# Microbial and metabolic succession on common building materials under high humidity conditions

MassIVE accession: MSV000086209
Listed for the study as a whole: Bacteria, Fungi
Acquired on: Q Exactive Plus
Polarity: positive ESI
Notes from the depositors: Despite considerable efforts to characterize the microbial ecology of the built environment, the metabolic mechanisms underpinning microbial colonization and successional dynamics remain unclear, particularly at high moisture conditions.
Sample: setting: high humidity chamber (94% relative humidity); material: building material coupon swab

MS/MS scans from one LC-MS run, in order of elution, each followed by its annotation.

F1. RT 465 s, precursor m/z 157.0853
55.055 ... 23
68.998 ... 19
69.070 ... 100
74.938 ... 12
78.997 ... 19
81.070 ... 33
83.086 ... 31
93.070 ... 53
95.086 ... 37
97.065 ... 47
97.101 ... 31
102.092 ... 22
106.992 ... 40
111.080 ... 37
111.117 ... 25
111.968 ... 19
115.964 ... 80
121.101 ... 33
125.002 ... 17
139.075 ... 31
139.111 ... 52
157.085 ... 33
Ion formula C8H13O3+; adduct and structure open.
Peak assignments: 55.055 = C4H7+; 68.998 = C3HO2+ (C5H12O lost); 69.070 = C5H9+ (C3H4O3 lost); 81.070 = C6H9+ (C2H4O3 lost); 83.086 = C6H11+ (C2H2O3 lost); 93.070 = C7H9+ (CH2O2 + H2O lost); 95.086 = C7H11+ (CH2O3 lost); 97.065 = C6H9O+ (C2H4O2 lost); 111.080 = C7H11O+ (CH2O2 lost); 139.075 = C8H11O2+ (H2O lost); 157.085 = C8H13O3+ (precursor)

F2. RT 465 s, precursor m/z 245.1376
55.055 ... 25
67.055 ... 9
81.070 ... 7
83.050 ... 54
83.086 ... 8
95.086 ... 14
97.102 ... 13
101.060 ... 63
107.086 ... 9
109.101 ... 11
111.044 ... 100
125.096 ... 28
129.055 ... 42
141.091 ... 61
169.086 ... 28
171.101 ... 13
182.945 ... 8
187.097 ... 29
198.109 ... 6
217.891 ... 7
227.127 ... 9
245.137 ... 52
Ion formula C12H21O5+; adduct and structure open.
Peak assignments: 55.055 = C4H7+; 67.055 = C5H7+; 81.070 = C6H9+; 83.050 = C5H7O+; 83.086 = C6H11+; 95.086 = C7H11+; 97.102 = C7H13+; 101.060 = C5H9O2+; 107.086 = C8H11+; 109.101 = C8H13+; 111.044 = C6H7O2+; 125.096 = C8H13O+; 129.055 = C6H9O3+; 141.091 = C8H13O2+; 169.086 = C9H13O3+ (C3H8O2 lost); 171.101 = C9H15O3+ (C3H6O2 lost); 187.097 = C9H15O4+ (C3H6O lost); 227.127 = C12H19O4+ (H2O lost); 245.137 = C12H21O5+ (precursor)

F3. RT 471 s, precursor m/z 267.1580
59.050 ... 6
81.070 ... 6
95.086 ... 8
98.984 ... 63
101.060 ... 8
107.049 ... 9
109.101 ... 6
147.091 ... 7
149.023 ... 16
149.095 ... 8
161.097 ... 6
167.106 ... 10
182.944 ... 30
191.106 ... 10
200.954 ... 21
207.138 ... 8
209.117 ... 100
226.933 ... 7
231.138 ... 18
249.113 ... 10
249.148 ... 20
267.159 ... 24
Ion formula C15H23O4+; adduct and structure open.
Peak assignments: 59.050 = C3H7O+; 81.070 = C6H9+; 95.086 = C7H11+; 101.060 = C5H9O2+; 107.049 = C7H7O+; 109.101 = C8H13+; 149.095 = C10H13O+; 161.097 = C11H13O+; 167.106 = C10H15O2+; 191.106 = C12H15O2+ (C3H8O2 lost); 207.138 = C13H19O2+ (C2H4O2 lost); 209.117 = C12H17O3+ (C3H6O lost); 231.138 = C15H19O2+ (2 H2O lost); 249.148 = C15H21O3+ (H2O lost); 267.159 = C15H23O4+ (precursor)

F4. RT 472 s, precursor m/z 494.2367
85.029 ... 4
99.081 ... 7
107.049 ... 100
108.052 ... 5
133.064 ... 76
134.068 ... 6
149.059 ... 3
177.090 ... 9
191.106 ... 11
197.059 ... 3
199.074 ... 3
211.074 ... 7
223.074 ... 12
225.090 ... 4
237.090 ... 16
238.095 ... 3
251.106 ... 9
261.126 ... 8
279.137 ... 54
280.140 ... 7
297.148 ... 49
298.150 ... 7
C25H36NO9+; most likely C25H32O9 as [M+NH4]+. No structure assigned.
Structure candidates for C25H32O9 [M+NH4]+, most likely first: O=C(CCc1ccc(O)cc1)CC(CCc1ccc(O)cc1)OC1OC(CO)C(O)C(O)C1O 0.30; something else 0.70
Peak assignments: 85.029 = C4H5O2+; 99.081 = C6H11O+; 107.049 = C7H7O+; 133.064 = C9H9O+; 177.090 = C11H13O2+; 191.106 = C12H15O2+; 211.074 = C14H11O2+; 223.074 = C15H11O2+; 225.090 = C15H13O2+; 237.090 = C16H13O2+; 251.106 = C17H15O2+; 261.126 = C19H17O+; 297.148 = C19H21O3+

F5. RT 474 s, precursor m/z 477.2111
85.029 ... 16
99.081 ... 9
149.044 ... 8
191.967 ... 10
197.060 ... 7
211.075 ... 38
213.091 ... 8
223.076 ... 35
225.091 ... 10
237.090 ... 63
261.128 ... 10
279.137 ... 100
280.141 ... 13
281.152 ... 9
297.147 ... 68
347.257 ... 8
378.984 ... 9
C25H33O9+; most likely C25H32O9 as [M+H]+. No structure assigned.
Peak assignments: 85.029 = C4H5O2+; 99.081 = C6H11O+; 149.044 = C5H9O5+; 197.060 = C13H9O2+; 211.075 = C14H11O2+; 213.091 = C14H13O2+; 223.076 = C15H11O2+; 225.091 = C15H13O2+; 237.090 = C16H13O2+; 261.128 = C19H17O+; 279.137 = C19H19O2+; 281.152 = C19H21O2+; 297.147 = C19H21O3+

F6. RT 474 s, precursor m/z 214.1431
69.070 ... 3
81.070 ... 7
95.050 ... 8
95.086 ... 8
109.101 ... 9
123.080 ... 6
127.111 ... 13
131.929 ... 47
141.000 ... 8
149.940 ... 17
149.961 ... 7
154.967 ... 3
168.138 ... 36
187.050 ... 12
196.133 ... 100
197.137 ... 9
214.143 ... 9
Ion formula C11H20NO3+; adduct and structure open.
Peak assignments: 81.070 = C6H9+; 95.050 = C6H7O+; 95.086 = C7H11+; 109.101 = C8H13+; 123.080 = C8H11O+ (C3H9NO2 lost); 127.111 = C8H15O+ (C3H5NO2 lost); 168.138 = C10H18NO+ (CH2O2 lost); 196.133 = C11H18NO2+ (H2O lost); 214.143 = C11H20NO3+ (precursor)

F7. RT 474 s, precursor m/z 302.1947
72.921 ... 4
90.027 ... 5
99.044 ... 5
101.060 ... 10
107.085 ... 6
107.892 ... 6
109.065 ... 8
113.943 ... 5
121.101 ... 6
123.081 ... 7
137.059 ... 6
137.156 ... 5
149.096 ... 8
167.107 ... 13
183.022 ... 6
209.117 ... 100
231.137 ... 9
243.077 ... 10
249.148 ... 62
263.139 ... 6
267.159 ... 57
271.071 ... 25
C15H28NO5+; most likely C15H24O5 as [M+NH4]+. No structure assigned.
Peak assignments: 99.044 = C5H7O2+; 101.060 = C5H9O2+; 107.085 = C8H11+; 109.065 = C7H9O+; 121.101 = C9H13+; 123.081 = C8H11O+; 137.059 = C8H9O2+; 149.096 = C10H13O+; 167.107 = C10H15O2+; 209.117 = C12H17O3+ (C3H11NO2 lost); 231.137 = C15H19O2+ (H9NO3 lost); 249.148 = C15H21O3+ (2 H2O + NH3 lost); 267.159 = C15H23O4+ (H2O + NH3 lost)

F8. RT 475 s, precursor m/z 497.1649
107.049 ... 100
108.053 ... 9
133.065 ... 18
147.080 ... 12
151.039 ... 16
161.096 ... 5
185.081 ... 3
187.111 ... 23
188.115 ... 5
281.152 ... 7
C23H29O12+; most likely C23H28O12 as [M+H]+. No structure assigned.
Structure candidates for C23H28O12 [M+H]+, most likely first: COc1cc(C(=O)OCC2OC(Oc3cc(OC)c(OC)c(OC)c3)C(O)C(O)C2O)ccc1O 0.13; something else 0.87
Peak assignments: 107.049 = C7H7O+; 133.065 = C9H9O+; 147.080 = C10H11O+; 151.039 = C8H7O3+; 161.096 = C11H13O+; 187.111 = C13H15O+; 281.152 = C19H21O2+
